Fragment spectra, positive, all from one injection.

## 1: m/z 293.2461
95.086 100 C7H11+
81.070 80 C6H9+
109.101 47 C8H13+
107.086 35 C8H11+
67.055 28 C5H7+
93.071 27 C7H9+
123.117 26 C9H15+
79.054 24 C6H7+
135.116 22 C10H15+
131.085 21 C10H11+
121.101 20 C9H13+
145.099 16 C11H13+
159.117 16 C12H15+
91.054 15 C7H7+
163.148 14 C12H19+
161.135 12
133.102 12 C10H13+
187.146 11
119.084 11 C9H11+
147.117 10 C11H15+
237.112 10
83.086 10 C6H11+
Annotation: Ion C19H33O2+, likely [M+H]+ of C19H32O2; structure open. Likely class: Fatty Acyls. (p = 0.91). Retention time: 7.5 min.

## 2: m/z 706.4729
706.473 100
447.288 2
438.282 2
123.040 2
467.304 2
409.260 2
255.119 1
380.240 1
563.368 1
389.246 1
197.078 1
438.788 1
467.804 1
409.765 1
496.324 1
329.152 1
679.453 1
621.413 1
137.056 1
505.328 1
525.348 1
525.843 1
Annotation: Unassigned. Retention time: 11.0 min.

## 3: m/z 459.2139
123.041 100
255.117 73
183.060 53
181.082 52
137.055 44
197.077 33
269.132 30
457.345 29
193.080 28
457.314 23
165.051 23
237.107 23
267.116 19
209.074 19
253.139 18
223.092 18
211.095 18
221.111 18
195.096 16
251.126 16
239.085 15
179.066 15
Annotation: No annotation. Retention time: 10.9 min.

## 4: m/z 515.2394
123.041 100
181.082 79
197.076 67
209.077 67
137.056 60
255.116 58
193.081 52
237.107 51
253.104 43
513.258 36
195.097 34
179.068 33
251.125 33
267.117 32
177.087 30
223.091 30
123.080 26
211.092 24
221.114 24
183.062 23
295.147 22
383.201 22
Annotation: Not annotated. Retention time: 10.6 min.

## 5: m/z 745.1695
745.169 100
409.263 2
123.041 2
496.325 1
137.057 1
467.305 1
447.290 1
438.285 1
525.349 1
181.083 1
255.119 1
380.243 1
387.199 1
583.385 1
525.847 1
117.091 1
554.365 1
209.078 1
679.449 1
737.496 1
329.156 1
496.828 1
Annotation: Not annotated. Retention time: 11.5 min.

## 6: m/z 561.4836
245.225 100 C18H29+
263.235 91 C18H31O+
95.085 86 C7H11+
109.101 78 C8H13+
561.482 77 C36H65O4+ precursor
175.148 73 C13H19+
97.102 70 C7H13+
123.117 64 C9H15+
121.101 61 C9H13+
161.132 59 C12H17+
133.100 55 C10H13+
147.116 50 C11H15+
123.042 45
111.116 43 C8H15+
83.086 41 C6H11+
209.078 41
163.147 40 C12H19+
181.083 39
81.070 39 C6H9+
149.132 39 C11H17+
165.126 38 C11H17O+
135.116 38 C10H15+
Annotation: Composition C36H65O4+; not identified further. Likely class: Fatty Acyls. (p = 1.00). Retention time: 8.0 min.

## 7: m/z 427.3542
165.090 100 C10H13O2+
205.121 19 C13H17O2+
177.089 14 C11H13O2+
191.106 12 C12H15O2+
166.093 11
149.094 8 C10H13O+
123.040 7
163.110 7 C11H15O+
219.136 7 C14H19O2+
181.082 6
95.085 6 C7H11+
137.096 6 C9H13O+
203.104 5
427.355 4 C29H47O2+ precursor
159.116 4
179.107 4
203.142 4
209.080 4
295.146 3
107.085 3
175.112 3
189.126 3
Annotation: Composition C29H47O2+; not identified further. Likely class: Prenol lipids. (p = 0.94). Retention time: 8.2 min.
Chance of each structure for C29H46O2 [M+H]+: CC(C)=CCCC(C)=CCCC(C)CCCC1(C)CCc2c(C)c(O)c(C)c(C)c2O1: 0.48; other: 0.52

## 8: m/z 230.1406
230.141 100 C12H16N5+ precursor
124.087 51 C6H10N3+
148.087 50 C8H10N3+ (loss of C4H6N2)
107.061 33 C6H7N2+
149.084 19
172.087 18 C10H10N3+ (loss of C2H6N2)
189.113 15 C10H13N4+ (loss of C2H3N)
118.966 13
131.062 7 C8H7N2+ (loss of C4H9N3)
120.967 6
128.964 5
66.035 5 C4H4N+
142.999 5
Annotation: Composition C12H16N5+; not identified further. Likely class: Diazines. (p = 1.00). Retention time: 12.2 min.

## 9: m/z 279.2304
95.085 100 C7H11+
81.070 93 C6H9+
109.101 53 C8H13+
67.055 33 C5H7+
107.085 19 C8H11+
123.117 17 C9H15+
79.055 15 C6H7+
93.070 14 C7H9+
121.101 14 C9H13+
105.069 13 C8H9+
149.131 12 C11H17+
147.118 10 C11H15+
133.101 9 C10H13+
135.117 8 C10H15+
137.131 8 C10H17+
279.228 7
131.083 7
91.054 6 C7H7+
83.086 6 C6H11+
69.070 6 C5H9+
82.073 5
123.078 5
Annotation: Composition C18H31O2+; not identified further. Likely class: Fatty Acyls. (p = 1.00). Retention time: 7.6 min.

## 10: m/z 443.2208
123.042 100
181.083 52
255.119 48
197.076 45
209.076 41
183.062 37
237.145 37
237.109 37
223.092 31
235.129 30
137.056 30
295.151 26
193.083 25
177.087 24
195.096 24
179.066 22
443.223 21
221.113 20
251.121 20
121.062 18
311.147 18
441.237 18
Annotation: Unknown. Retention time: 11.5 min.

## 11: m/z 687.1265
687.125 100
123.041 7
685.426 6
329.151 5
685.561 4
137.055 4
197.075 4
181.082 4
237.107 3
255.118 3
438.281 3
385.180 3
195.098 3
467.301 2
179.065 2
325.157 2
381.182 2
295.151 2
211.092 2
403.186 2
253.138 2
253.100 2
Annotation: Not annotated. Retention time: 10.7 min.

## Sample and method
Sample origin: Mus musculus
Acquired on: maXis
Preparation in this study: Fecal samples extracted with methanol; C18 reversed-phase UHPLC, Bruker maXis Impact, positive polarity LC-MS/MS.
Sample: material: feces; method: C18 RP-UHPLC, positive mode, maXis Impact; extract: methanol
Data set: SEED Mouse Fecal
